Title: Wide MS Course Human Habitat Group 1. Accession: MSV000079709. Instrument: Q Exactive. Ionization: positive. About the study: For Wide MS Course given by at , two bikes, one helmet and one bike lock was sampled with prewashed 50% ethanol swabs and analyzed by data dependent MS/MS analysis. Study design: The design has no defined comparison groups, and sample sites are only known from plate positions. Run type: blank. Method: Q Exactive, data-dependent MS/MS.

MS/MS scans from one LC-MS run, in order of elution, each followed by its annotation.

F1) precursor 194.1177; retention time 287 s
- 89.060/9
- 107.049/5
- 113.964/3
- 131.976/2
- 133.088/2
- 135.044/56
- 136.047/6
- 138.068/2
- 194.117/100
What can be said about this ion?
Fragments: 135.044 C8H7O2+, 107.049 C7H7O+. Composition C11H16NO2+; not identified further.

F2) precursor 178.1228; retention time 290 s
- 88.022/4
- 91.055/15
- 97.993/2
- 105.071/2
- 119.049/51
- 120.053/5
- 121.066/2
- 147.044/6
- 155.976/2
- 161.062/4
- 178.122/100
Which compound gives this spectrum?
Fragments: 121.066 C8H9O+, 119.049 C8H7O+, 91.055 C7H7+. Composition C11H16NO+; not identified further.

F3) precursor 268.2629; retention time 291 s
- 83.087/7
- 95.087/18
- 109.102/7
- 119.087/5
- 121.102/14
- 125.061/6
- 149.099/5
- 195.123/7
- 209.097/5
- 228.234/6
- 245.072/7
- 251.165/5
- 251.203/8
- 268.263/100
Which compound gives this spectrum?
Unassigned.

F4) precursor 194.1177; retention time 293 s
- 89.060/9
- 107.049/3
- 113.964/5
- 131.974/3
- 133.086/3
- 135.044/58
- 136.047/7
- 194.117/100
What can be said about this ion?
Fragments: 135.044 C8H7O2+, 107.049 C7H7O+. Composition C11H16NO2+; not identified further.

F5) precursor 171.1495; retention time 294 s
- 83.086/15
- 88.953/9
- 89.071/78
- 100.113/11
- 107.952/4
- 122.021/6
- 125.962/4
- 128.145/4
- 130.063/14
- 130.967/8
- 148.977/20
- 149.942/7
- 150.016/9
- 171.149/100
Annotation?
Likely formula C9H18N2O ([M+H]+, ion C9H19N2O+).
Possible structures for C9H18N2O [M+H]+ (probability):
1-Cyclohexyl-3-ethylurea, CCNC(=O)NC1CCCCC1 0.13
not listed 0.87

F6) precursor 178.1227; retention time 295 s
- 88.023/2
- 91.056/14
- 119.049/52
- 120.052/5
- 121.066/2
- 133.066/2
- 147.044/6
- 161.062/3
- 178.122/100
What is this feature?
Composition C11H16NO+; not identified further.

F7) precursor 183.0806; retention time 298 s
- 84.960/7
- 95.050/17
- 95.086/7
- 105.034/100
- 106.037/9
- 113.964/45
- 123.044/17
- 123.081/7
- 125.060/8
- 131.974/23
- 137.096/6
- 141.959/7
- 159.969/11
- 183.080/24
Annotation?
Fragment formulas: 105.034 C7H5O+, 95.050 C6H7O+. [M+H]+ of C13H10O: Benzophenone, O=C(c1ccccc1)c1ccccc1. Class: Benzene and substituted derivatives.
Possible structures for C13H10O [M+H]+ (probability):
Benzophenone, O=C(c1ccccc1)c1ccccc1 0.95
not listed 0.05

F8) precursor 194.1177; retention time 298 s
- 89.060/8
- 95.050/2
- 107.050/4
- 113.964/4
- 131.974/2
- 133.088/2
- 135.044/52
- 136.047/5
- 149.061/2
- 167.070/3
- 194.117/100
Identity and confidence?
Main product ions: 135.044 C8H7O2+, 107.050 C7H7O+, 95.050 C6H7O+. Composition C11H16NO2+; not identified further.

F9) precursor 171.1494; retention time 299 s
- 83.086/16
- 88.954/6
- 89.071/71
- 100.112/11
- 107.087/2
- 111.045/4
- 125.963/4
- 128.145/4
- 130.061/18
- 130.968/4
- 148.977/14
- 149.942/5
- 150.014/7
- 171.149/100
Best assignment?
Peaks explained: 89.071 C3H9N2O+, 83.086 C6H11+. Likely formula C9H18N2O ([M+H]+, ion C9H19N2O+).
Possible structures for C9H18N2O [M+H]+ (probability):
1-Cyclohexyl-3-ethylurea, CCNC(=O)NC1CCCCC1 0.13
not listed 0.87

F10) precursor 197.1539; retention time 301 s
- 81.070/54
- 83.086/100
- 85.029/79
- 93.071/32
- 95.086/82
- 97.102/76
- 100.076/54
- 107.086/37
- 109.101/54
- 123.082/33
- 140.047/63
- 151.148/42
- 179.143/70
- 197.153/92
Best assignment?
Main product ions: 95.086 C7H11+, 85.029 C4H5O2+, 83.086 C6H11+. Composition C12H21O2+; not identified further.

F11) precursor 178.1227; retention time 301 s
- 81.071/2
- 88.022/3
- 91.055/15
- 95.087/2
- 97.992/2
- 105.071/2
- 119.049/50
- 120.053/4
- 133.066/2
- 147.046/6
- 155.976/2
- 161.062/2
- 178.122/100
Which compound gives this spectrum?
Fragments: 119.049 C8H7O+, 91.055 C7H7+. Composition C11H16NO+; not identified further.

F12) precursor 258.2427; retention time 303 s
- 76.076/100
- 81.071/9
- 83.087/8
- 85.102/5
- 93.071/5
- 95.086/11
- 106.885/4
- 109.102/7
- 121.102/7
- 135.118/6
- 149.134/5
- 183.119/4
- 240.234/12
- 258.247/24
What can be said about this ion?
Fragment formulas: 240.234 C15H30NO+, 95.086 C7H11+, 76.076 C3H10NO+. [M+H]+, C15H31NO2, CCCCCCCCCCCC(=O)NCC(C)O, Lauric isopropanolamide [level 2] Chain isomers are possible. Compound class: Fatty Acyls.

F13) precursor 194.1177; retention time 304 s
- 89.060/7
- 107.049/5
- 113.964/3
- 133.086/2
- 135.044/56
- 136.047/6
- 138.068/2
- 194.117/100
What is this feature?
Fragment formulas: 135.044 C8H7O2+, 107.049 C7H7O+. Composition C11H16NO2+; not identified further.

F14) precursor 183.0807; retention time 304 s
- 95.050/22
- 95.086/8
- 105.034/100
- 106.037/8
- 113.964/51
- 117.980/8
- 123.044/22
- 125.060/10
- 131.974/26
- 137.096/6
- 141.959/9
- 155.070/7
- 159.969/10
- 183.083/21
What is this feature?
Fragments: 105.034 C7H5O+, 95.050 C6H7O+. [M+H]+ of C13H10O: Benzophenone, O=C(c1ccccc1)c1ccccc1. Class: Benzene and substituted derivatives.
Possible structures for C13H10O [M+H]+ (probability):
Benzophenone, O=C(c1ccccc1)c1ccccc1 0.94
not listed 0.06

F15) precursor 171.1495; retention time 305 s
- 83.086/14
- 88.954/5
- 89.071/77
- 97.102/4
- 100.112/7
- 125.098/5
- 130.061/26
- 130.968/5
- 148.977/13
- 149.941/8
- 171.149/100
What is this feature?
Peaks explained: 89.071 C3H9N2O+, 83.086 C6H11+. Likely formula C9H18N2O ([M+H]+, ion C9H19N2O+).
Possible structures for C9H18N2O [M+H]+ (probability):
1-Cyclohexyl-3-ethylurea, CCNC(=O)NC1CCCCC1 0.13
not listed 0.87

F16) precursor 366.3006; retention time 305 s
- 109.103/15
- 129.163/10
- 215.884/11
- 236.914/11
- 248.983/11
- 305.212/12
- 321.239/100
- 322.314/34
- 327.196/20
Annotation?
No confident match or formula.

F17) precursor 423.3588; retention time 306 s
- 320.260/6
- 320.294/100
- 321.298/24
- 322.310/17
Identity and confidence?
Not annotated.

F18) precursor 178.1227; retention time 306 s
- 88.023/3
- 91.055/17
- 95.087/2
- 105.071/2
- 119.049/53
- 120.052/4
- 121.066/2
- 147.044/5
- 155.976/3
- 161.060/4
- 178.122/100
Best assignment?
Main product ions: 119.049 C8H7O+, 91.055 C7H7+. Composition C11H16NO+; not identified further.

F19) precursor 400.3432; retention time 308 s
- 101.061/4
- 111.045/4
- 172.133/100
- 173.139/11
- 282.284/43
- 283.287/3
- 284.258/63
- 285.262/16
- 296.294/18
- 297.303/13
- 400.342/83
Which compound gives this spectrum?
No annotation.

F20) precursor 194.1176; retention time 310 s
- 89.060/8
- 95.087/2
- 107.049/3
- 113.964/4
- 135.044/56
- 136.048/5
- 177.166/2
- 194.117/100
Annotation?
Fragments: 135.044 C8H7O2+, 107.049 C7H7O+. Composition C11H16NO2+; not identified further.
